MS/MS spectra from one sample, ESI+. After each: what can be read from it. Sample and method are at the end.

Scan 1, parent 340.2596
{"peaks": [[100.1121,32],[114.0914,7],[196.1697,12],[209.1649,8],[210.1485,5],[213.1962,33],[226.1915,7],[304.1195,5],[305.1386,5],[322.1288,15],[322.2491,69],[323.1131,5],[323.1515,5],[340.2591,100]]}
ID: C18H34N3O3+; most likely C18H33N3O3 as [M+H]+. No structure assigned. (p = 0.91). Observed at 4.0 min.
Ranked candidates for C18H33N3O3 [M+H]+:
O=C1CCCCCNC(=O)CCCCC(=O)NCCCCCCN1 (in silico), p=0.17
O=C1CCCCCNC(=O)CCCCCNC(=O)CCCCCN1, p=0.12
other, p=0.71
Annotated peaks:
m/z 340.2591 precursor
m/z 322.2491 C18H32N3O2+ loss of H2O
m/z 226.1915 C12H24N3O+
m/z 213.1962 C12H25N2O+
m/z 210.1485 C12H20NO2+
m/z 209.1649 C12H21N2O+
m/z 196.1697 C12H22NO+
m/z 114.0914 C6H12NO+
m/z 100.1121 C6H14N+

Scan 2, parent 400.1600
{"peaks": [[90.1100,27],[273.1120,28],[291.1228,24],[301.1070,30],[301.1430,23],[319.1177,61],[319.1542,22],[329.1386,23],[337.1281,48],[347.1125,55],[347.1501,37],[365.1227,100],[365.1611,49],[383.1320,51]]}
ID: C18H26NO9+; most likely C18H22O9 as [M+NH4]+. No structure assigned. (p = 0.97). Observed at 4.1 min.
Annotated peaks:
m/z 365.1227 C18H21O8+ loss of H2O + NH3
m/z 347.1125 C18H19O7+ loss of 2 H2O + NH3
m/z 337.1281 C17H21O7+ loss of CH5NO2
m/z 319.1177 C17H19O6+ loss of CH7NO3
m/z 301.1070 C17H17O5+ loss of CH9NO4
m/z 291.1228 C16H19O5+
m/z 273.1120 C16H17O4+

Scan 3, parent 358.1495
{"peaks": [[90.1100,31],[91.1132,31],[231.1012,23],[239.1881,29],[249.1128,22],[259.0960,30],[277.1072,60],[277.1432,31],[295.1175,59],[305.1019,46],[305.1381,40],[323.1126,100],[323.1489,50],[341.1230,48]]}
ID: C16H24NO8+; most likely C16H20O8 as [M+NH4]+. No structure assigned. (p = 0.96). Observed at 4.2 min.
Annotated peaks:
m/z 341.1230 C16H21O8+ loss of NH3
m/z 323.1126 C16H19O7+ loss of H2O + NH3
m/z 305.1019 C16H17O6+ loss of 2 H2O + NH3
m/z 295.1175 C15H19O6+ loss of CH5NO2
m/z 277.1072 C15H17O5+ loss of CH7NO3
m/z 259.0960 C15H15O4+ loss of CH9NO4
m/z 249.1128 C14H17O4+
m/z 231.1012 C14H15O3+

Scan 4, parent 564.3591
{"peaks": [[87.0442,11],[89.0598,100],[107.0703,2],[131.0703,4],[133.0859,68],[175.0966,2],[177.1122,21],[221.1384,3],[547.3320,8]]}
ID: Putatively dodecaethylene glycol (C24H50O13, [M+NH4]+): OCCOCCOCCOCCOCCOCCOCCOCCOCCOCCOCCOCCO. Observed at 4.5 min.
Annotated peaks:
m/z 547.3320 C24H51O13+ loss of NH3
m/z 221.1384 C10H21O5+ from *CCOCCOCCOCCOCCO
m/z 177.1122 C8H17O4+ from *CCOCCOCCOCCO
m/z 175.0966 C8H15O4+
m/z 133.0859 C6H13O3+ from *CCOCCOCCO
m/z 131.0703 C6H11O3+
m/z 89.0598 C4H9O2+ from *CCOCCO
m/z 87.0442 C4H7O2+

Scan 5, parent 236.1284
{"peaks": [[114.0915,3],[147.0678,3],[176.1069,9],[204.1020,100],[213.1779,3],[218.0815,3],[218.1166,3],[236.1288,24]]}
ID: C13H18NO3+; most likely C13H17NO3 as [M+H]+. No structure assigned. (p = 0.88). Observed at 4.0 min.
Annotated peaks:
m/z 236.1288 precursor
m/z 204.1020 C12H14NO2+ loss of CH4O
m/z 176.1069 C11H14NO+ loss of C2H4O2

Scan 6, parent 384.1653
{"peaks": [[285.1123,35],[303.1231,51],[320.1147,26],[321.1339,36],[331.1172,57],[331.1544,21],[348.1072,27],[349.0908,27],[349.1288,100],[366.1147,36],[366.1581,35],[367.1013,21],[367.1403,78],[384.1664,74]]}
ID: C18H26NO8+; most likely C18H22O8 as [M+NH4]+. No structure assigned. (p = 0.96). Observed at 3.8 min.
Annotated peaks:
m/z 384.1664 precursor
m/z 349.1288 C18H21O7+ loss of H2O + NH3
m/z 331.1172 C18H19O6+ loss of 2 H2O + NH3
m/z 321.1339 C17H21O6+ loss of CH5NO2
m/z 303.1231 C17H19O5+ loss of CH7NO3
m/z 285.1123 C17H17O4+ loss of CH9NO4

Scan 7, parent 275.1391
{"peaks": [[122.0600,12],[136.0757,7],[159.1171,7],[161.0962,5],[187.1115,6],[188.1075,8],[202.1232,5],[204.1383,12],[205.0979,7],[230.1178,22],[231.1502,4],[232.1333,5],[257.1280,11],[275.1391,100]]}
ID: The ion is C15H19N2O3+. (p = 1.00). Observed at 4.3 min.
Annotated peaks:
m/z 275.1391 precursor
m/z 257.1280 C15H17N2O2+ loss of H2O
m/z 232.1333 C14H18NO2+ loss of HNCO
m/z 231.1502 C14H19N2O+ loss of CO2
m/z 230.1178 C14H16NO2+ loss of CH3NO
m/z 205.0979 C11H13N2O2+ loss of C4H6O
m/z 204.1383 C13H18NO+ loss of C2HNO2
m/z 202.1232 C13H16NO+ loss of C2H3NO2
m/z 188.1075 C12H14NO+ loss of C3H5NO2
m/z 187.1115 C13H15O+ loss of C2H4N2O2
m/z 161.0962 C11H13O+
m/z 159.1171 C12H15+
m/z 136.0757 C8H10NO+
m/z 122.0600 C7H8NO+

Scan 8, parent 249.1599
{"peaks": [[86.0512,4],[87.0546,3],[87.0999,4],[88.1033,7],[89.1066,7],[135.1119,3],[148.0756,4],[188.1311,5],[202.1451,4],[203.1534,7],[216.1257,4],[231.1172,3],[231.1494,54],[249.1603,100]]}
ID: The ion is C14H21N2O2+. (p = 0.92). Observed at 3.7 min.
Annotated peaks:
m/z 249.1603 precursor
m/z 231.1494 C14H19N2O+ loss of H2O
m/z 148.0756 C9H10NO+
m/z 89.1066 C4H13N2+
m/z 87.0546 C3H7N2O+

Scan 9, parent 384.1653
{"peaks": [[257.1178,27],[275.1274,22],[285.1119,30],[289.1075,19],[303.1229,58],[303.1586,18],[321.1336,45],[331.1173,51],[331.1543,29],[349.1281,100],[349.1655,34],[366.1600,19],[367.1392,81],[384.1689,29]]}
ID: C18H26NO8+; most likely C18H22O8 as [M+NH4]+. No structure assigned. (p = 0.96). Observed at 4.3 min.
Annotated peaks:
m/z 384.1689 precursor
m/z 367.1392 C18H23O8+ loss of NH3
m/z 349.1281 C18H21O7+ loss of H2O + NH3
m/z 331.1173 C18H19O6+ loss of 2 H2O + NH3
m/z 321.1336 C17H21O6+ loss of CH5NO2
m/z 303.1229 C17H19O5+ loss of CH7NO3
m/z 289.1075 C16H17O5+ loss of C2H9NO3
m/z 285.1119 C17H17O4+ loss of CH9NO4
m/z 275.1274 C16H19O4+
m/z 257.1178 C16H17O3+

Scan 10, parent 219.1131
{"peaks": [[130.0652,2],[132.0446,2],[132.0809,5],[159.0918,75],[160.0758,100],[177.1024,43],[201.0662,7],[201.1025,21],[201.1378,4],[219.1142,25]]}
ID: Level 3: related to the [M+H]+ ion of C5:0 Serotonin, CCCCC(=O)NCCc1c[nH]c2ccc(O)cc12, with -C3H6 (-42.0470 Da). Ion C12H15N2O2+, neutral C12H14N2O2. The formula is firmer than the structure. Observed at 4.0 min.
Annotated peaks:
m/z 219.1142 precursor
m/z 201.1025 C12H13N2O+ loss of H2O
m/z 177.1024 C10H13N2O+ loss of C2H2O
m/z 160.0758 C10H10NO+ loss of C2H5NO
m/z 159.0918 C10H11N2+ loss of C2H4O2
m/z 132.0809 C9H10N+ loss of C3H5NO2
m/z 132.0446 C8H6NO+ loss of C4H9NO

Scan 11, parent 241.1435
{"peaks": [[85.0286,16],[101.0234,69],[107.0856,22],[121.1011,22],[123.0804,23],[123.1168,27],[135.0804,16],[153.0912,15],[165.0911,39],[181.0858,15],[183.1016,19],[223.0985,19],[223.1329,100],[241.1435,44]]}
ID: C13H21O4+; most likely C13H20O4 as [M+H]+. No structure assigned. (p = 0.95). Observed at 4.5 min.
Annotated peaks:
m/z 241.1435 precursor
m/z 223.1329 C13H19O3+ loss of H2O
m/z 183.1016 C10H15O3+ loss of C3H6O
m/z 181.0858 C10H13O3+ loss of C3H8O
m/z 165.0911 C10H13O2+ loss of C3H8O2
m/z 153.0912 C9H13O2+ loss of C4H8O2
m/z 135.0804 C9H11O+
m/z 123.1168 C9H15+
m/z 121.1011 C9H13+
m/z 107.0856 C8H11+
m/z 101.0234 C4H5O3+
m/z 85.0286 C4H5O2+

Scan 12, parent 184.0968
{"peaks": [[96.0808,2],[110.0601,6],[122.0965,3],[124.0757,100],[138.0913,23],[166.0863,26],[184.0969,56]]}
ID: C9H14NO3+; most likely C9H13NO3 as [M+H]+. No structure assigned. (p = 0.91). Observed at 4.0 min.
Ranked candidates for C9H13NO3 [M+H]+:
CC1(C)OC(=O)C2C(=O)NCCC21, p=0.07
O=C(O)CC12CCCN1C(=O)CC2 (in silico), p=0.04
other, p=0.89
Annotated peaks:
m/z 184.0969 precursor
m/z 166.0863 C9H12NO2+ loss of H2O
m/z 138.0913 C8H12NO+ loss of CH2O2
m/z 124.0757 C7H10NO+ loss of C2H4O2
m/z 110.0601 C6H8NO+ loss of C3H6O2

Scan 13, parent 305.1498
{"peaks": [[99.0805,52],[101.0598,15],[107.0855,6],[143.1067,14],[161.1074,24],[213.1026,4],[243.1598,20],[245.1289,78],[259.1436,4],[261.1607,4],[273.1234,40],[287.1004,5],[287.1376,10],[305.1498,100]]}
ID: Ion formula probably C16H21N2O4+. (p = 0.75). Observed at 3.9 min.
Annotated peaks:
m/z 305.1498 precursor
m/z 273.1234 C15H17N2O3+ loss of CH4O
m/z 261.1607 C15H21N2O2+ loss of CO2
m/z 259.1436 C15H19N2O2+ loss of CH2O2
m/z 245.1289 C14H17N2O2+ loss of C2H4O2
m/z 213.1026 C13H13N2O+ loss of C3H8O3
m/z 161.1074 C10H13N2+
m/z 143.1067 C8H15O2+
m/z 107.0855 C8H11+
m/z 101.0598 C5H9O2+
m/z 99.0805 C6H11O+

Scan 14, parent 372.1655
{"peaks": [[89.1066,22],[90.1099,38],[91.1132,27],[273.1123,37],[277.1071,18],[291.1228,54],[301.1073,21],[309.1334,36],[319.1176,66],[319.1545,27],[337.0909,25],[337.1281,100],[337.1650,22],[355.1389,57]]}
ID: C17H26NO8+; most likely C17H22O8 as [M+NH4]+. No structure assigned. (p = 0.91). Observed at 4.0 min.
Annotated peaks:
m/z 355.1389 C17H23O8+ loss of NH3
m/z 337.1281 C17H21O7+ loss of H2O + NH3
m/z 319.1176 C17H19O6+ loss of 2 H2O + NH3
m/z 309.1334 C16H21O6+ loss of CH5NO2
m/z 301.1073 C17H17O5+ loss of H9NO3
m/z 291.1228 C16H19O5+ loss of CH7NO3
m/z 277.1071 C15H17O5+ loss of C2H9NO3
m/z 273.1123 C16H17O4+ loss of CH9NO4

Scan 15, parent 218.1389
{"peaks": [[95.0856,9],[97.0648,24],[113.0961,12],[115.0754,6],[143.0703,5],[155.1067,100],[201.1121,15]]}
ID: The ion is C10H20NO4+. (p = 1.00). Observed at 4.4 min.
Annotated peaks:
m/z 201.1121 C10H17O4+ loss of NH3
m/z 155.1067 C9H15O2+ loss of CH5NO2
m/z 143.0703 C7H11O3+ loss of C3H9NO
m/z 115.0754 C6H11O2+
m/z 113.0961 C7H13O+
m/z 97.0648 C6H9O+
m/z 95.0856 C7H11+

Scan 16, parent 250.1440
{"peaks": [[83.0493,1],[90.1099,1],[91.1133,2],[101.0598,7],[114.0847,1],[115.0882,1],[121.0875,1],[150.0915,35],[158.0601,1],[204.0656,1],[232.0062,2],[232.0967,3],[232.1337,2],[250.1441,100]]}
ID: The ion is C14H20NO3+. (p = 1.00). Observed at 4.0 min.
Annotated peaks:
m/z 250.1441 precursor
m/z 232.1337 C14H18NO2+ loss of H2O
m/z 150.0915 C9H12NO+
m/z 101.0598 C5H9O2+

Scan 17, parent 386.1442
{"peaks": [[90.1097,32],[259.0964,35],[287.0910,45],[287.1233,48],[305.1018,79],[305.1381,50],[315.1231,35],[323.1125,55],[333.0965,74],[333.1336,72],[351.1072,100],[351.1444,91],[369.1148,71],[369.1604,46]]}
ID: C17H24NO9+; most likely C17H20O9 as [M+NH4]+. No structure assigned. (p = 0.94). Observed at 3.6 min.
Annotated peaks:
m/z 351.1072 C17H19O8+ loss of H2O + NH3
m/z 333.0965 C17H17O7+ loss of 2 H2O + NH3
m/z 323.1125 C16H19O7+ loss of CH5NO2
m/z 305.1018 C16H17O6+ loss of CH7NO3
m/z 287.0910 C16H15O5+ loss of CH9NO4
m/z 259.0964 C15H15O4+

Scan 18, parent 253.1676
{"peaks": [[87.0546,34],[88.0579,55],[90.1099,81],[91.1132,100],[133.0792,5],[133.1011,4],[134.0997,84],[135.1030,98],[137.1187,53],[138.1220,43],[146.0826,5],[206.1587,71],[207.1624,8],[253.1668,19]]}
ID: Unassigned. Observed at 3.8 min.

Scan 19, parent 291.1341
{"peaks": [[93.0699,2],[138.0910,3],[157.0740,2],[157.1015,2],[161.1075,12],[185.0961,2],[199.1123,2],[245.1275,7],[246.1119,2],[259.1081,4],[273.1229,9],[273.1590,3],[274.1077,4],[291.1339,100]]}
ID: The ion is C15H19N2O4+. (p = 0.99). Observed at 3.7 min.
Annotated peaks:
m/z 291.1339 precursor
m/z 274.1077 C15H16NO4+ loss of NH3
m/z 273.1229 C15H17N2O3+ loss of H2O
m/z 259.1081 C14H15N2O3+ loss of CH4O
m/z 246.1119 C14H16NO3+ loss of CH3NO
m/z 199.1123 C14H15O+ loss of CH4N2O3
m/z 185.0961 C13H13O+
m/z 161.1075 C10H13N2+
m/z 157.1015 C12H13+
m/z 138.0910 C8H12NO+
m/z 93.0699 C7H9+

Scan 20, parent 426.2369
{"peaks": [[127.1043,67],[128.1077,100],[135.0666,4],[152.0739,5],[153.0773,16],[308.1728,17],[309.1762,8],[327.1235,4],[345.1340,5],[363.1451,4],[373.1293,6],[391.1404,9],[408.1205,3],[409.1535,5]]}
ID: Unassigned. Observed at 4.1 min.

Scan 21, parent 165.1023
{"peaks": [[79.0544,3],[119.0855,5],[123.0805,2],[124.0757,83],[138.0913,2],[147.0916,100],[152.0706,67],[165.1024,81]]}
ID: The ion is C9H13N2O+. Likely class: Pyridines and derivatives. (p = 1.00). Observed at 4.2 min.
Annotated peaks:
m/z 165.1024 precursor
m/z 147.0916 C9H11N2+ loss of H2O
m/z 124.0757 C7H10NO+ loss of C2H3N

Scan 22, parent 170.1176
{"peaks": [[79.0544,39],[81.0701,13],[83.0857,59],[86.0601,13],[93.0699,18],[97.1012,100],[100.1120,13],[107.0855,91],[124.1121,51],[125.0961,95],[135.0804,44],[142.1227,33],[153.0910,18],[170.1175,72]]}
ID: The ion is C9H16NO2+. (p = 1.00). Observed at 4.1 min.
Annotated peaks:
m/z 170.1175 precursor
m/z 153.0910 C9H13O2+ loss of NH3
m/z 142.1227 C8H16NO+ loss of CO
m/z 135.0804 C9H11O+ loss of H2O + NH3
m/z 125.0961 C8H13O+ loss of CH3NO
m/z 124.1121 C8H14N+ loss of CH2O2
m/z 107.0855 C8H11+ loss of CH5NO2
m/z 100.1120 C6H14N+ loss of C3H2O2
m/z 97.1012 C7H13+ loss of C2H3NO2
m/z 93.0699 C7H9+ loss of C2H7NO2
m/z 86.0601 C4H8NO+ loss of C5H8O
m/z 83.0857 C6H11+ loss of C3H5NO2
m/z 81.0701 C6H9+ loss of C3H7NO2
m/z 79.0544 C6H7+ loss of C3H9NO2

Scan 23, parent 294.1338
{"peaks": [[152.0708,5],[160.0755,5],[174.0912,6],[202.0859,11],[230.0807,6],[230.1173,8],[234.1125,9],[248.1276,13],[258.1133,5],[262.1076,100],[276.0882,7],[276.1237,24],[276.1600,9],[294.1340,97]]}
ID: The ion is C15H20NO5+. (p = 1.00). Observed at 3.9 min.
Annotated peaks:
m/z 294.1340 precursor
m/z 276.1237 C15H18NO4+ loss of H2O
m/z 262.1076 C14H16NO4+ loss of CH4O
m/z 258.1133 C15H16NO3+ loss of 2 H2O
m/z 248.1276 C14H18NO3+ loss of CH2O2
m/z 234.1125 C13H16NO3+ loss of C2H4O2
m/z 230.1173 C14H16NO2+ loss of CH2O2 + H2O
m/z 230.0807 C13H12NO3+ loss of C2H8O2
m/z 202.0859 C12H12NO2+ loss of C3H8O3
m/z 174.0912 C11H12NO+
m/z 160.0755 C10H10NO+
m/z 152.0708 C8H10NO2+

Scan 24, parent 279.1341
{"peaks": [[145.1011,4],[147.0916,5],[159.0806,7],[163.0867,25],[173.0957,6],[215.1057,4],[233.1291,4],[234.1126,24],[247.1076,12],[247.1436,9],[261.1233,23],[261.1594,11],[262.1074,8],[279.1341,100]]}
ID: Ion formula probably C14H19N2O4+. (p = 0.89). Observed at 3.6 min.
Annotated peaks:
m/z 279.1341 precursor
m/z 262.1074 C14H16NO4+ loss of NH3
m/z 261.1233 C14H17N2O3+ loss of H2O
m/z 247.1076 C13H15N2O3+ loss of CH4O
m/z 234.1126 C13H16NO3+ loss of CH3NO
m/z 233.1291 C13H17N2O2+ loss of CH2O2
m/z 173.0957 C12H13O+
m/z 163.0867 C9H11N2O+
m/z 159.0806 C11H11O+
m/z 147.0916 C9H11N2+
m/z 145.1011 C11H13+

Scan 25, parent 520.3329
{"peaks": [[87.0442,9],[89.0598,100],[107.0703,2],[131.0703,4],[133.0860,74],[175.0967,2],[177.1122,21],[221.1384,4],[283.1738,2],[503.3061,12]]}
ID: Neutral formula C22H46O12 ([M+NH4]+); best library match undecaethylene glycol, SMILES C(CO)OCCOCCOCCOCCOCCOCCOCCOCCOCCOCCO. Observed at 4.3 min.
Annotated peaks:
m/z 503.3061 C22H47O12+ loss of NH3
m/z 221.1384 C10H21O5+ from *CCOCCOCCOCCOCCO
m/z 177.1122 C8H17O4+ from *CCOCCOCCOCCO
m/z 175.0967 C8H15O4+
m/z 133.0860 C6H13O3+ from *CCOCCOCCO
m/z 131.0703 C6H11O3+
m/z 89.0598 C4H9O2+ from *CCOCCO
m/z 87.0442 C4H7O2+

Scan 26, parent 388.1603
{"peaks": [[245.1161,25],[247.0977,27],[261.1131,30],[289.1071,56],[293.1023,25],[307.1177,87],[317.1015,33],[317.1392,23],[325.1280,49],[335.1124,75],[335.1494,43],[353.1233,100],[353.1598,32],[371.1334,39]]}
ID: C17H26NO9+; most likely C17H22O9 as [M+NH4]+. No structure assigned. Likely class: Prenol lipids. (p = 0.99). Observed at 3.9 min.
Annotated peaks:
m/z 371.1334 C17H23O9+ loss of NH3
m/z 353.1233 C17H21O8+ loss of H2O + NH3
m/z 335.1124 C17H19O7+ loss of 2 H2O + NH3
m/z 325.1280 C16H21O7+ loss of CH5NO2
m/z 317.1015 C17H17O6+ loss of H9NO3
m/z 307.1177 C16H19O6+ loss of CH7NO3
m/z 293.1023 C15H17O6+ loss of C2H9NO3
m/z 289.1071 C16H17O5+ loss of CH9NO4
m/z 261.1131 C15H17O4+

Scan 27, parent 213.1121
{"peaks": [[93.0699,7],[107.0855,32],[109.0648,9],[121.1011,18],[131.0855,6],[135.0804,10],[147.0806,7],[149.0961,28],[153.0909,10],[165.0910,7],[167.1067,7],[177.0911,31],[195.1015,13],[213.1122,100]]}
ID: C11H17O4+; most likely C11H16O4 as [M+H]+. No structure assigned. (p = 0.92). Observed at 3.9 min.
Annotated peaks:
m/z 213.1122 precursor
m/z 195.1015 C11H15O3+ loss of H2O
m/z 177.0911 C11H13O2+ loss of 2 H2O
m/z 167.1067 C10H15O2+ loss of CH2O2
m/z 165.0910 C10H13O2+ loss of CH4O2
m/z 153.0909 C9H13O2+ loss of C2H4O2
m/z 149.0961 C10H13O+ loss of CH2O2 + H2O
m/z 147.0806 C10H11O+ loss of CH6O3
m/z 135.0804 C9H11O+ loss of C2H6O3
m/z 131.0855 C10H11+ loss of CH6O4
m/z 121.1011 C9H13+ loss of C2H4O4
m/z 109.0648 C7H9O+
m/z 107.0855 C8H11+
m/z 93.0699 C7H9+

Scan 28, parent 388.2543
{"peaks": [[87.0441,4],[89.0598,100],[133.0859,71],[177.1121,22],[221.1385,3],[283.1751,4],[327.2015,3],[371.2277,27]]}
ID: Best structure, with high confidence: Octaethylene glycol, OCCOCCOCCOCCOCCOCCOCCOCCO (C16H34O9, [M+NH4]+). Likely class: Organooxygen compounds. (p = 0.91). Observed at 3.6 min.
Ranked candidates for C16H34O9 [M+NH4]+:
Octaethylene glycol, OCCOCCOCCOCCOCCOCCOCCOCCO, p=0.91
other, p=0.09
Annotated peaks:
m/z 371.2277 C16H35O9+ loss of NH3
m/z 177.1121 C8H17O4+ from *CCOCCOCCOCCO
m/z 133.0859 C6H13O3+ from *CCOCCOCCO
m/z 89.0598 C4H9O2+ from *CCOCCO

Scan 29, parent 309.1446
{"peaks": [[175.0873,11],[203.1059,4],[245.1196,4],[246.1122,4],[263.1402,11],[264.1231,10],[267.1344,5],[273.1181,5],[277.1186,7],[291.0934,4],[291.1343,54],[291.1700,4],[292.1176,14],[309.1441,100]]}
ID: The ion is C15H21N2O5+. (p = 0.97). Observed at 3.5 min.
Annotated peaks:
m/z 309.1441 precursor
m/z 292.1176 C15H18NO5+ loss of NH3
m/z 291.1343 C15H19N2O4+ loss of H2O
m/z 277.1186 C14H17N2O4+ loss of CH4O
m/z 267.1344 C13H19N2O4+ loss of C2H2O
m/z 264.1231 C14H18NO4+ loss of CH3NO
m/z 246.1122 C14H16NO3+ loss of CH5NO2
m/z 203.1059 C13H15O2+
m/z 175.0873 C10H11N2O+

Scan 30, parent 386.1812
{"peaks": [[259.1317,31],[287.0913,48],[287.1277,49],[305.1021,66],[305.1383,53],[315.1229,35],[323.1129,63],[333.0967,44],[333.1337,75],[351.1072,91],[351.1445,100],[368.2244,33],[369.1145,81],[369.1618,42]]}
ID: C18H28NO8+; most likely C18H24O8 as [M+NH4]+. No structure assigned. (p = 0.96). Observed at 3.8 min.
Annotated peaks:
m/z 351.1445 C18H23O7+ loss of H2O + NH3
m/z 333.1337 C18H21O6+ loss of 2 H2O + NH3
m/z 323.1129 C16H19O7+ loss of C2H9NO
m/z 315.1229 C18H19O5+ loss of H9NO3
m/z 305.1383 C17H21O5+ loss of CH7NO3
m/z 305.1021 C16H17O6+ loss of C2H11NO2
m/z 287.1277 C17H19O4+ loss of CH9NO4
m/z 287.0913 C16H15O5+ loss of C2H13NO3

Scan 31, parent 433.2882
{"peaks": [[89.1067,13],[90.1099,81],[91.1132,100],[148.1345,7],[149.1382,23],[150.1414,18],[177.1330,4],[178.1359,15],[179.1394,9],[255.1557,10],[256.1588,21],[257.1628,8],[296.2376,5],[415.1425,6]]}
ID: Unassigned. Observed at 4.0 min.

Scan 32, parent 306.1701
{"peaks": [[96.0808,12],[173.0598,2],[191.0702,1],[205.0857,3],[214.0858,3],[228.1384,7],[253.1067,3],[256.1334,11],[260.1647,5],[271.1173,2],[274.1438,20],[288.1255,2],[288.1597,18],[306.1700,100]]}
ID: C17H24NO4+; most likely C17H23NO4 as [M+H]+. No structure assigned. (p = 0.88). Observed at 3.7 min.
Annotated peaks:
m/z 306.1700 precursor
m/z 288.1597 C17H22NO3+ loss of H2O
m/z 274.1438 C16H20NO3+ loss of CH4O
m/z 260.1647 C16H22NO2+ loss of CH2O2
m/z 256.1334 C16H18NO2+ loss of CH6O2
m/z 228.1384 C15H18NO+ loss of C2H6O3
m/z 205.0857 C12H13O3+
m/z 191.0702 C11H11O3+
m/z 173.0598 C11H9O2+
m/z 96.0808 C6H10N+

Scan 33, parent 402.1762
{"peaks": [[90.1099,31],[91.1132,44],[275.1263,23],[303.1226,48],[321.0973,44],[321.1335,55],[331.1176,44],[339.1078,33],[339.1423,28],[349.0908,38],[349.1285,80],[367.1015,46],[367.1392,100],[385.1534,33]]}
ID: C18H28NO9+; most likely C18H24O9 as [M+NH4]+. No structure assigned. (p = 0.96). Observed at 3.9 min.
Annotated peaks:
m/z 367.1392 C18H23O8+ loss of H2O + NH3
m/z 349.1285 C18H21O7+ loss of 2 H2O + NH3
m/z 339.1078 C16H19O8+ loss of C2H9NO
m/z 331.1176 C18H19O6+ loss of H9NO3
m/z 321.1335 C17H21O6+ loss of CH7NO3
m/z 321.0973 C16H17O7+ loss of C2H11NO2
m/z 303.1226 C17H19O5+ loss of CH9NO4

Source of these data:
Source given for the study: environmental samples
Acquired on: Q Exactive
Setting: dark incubation experiment
Material: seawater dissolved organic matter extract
Time: initial
Extract: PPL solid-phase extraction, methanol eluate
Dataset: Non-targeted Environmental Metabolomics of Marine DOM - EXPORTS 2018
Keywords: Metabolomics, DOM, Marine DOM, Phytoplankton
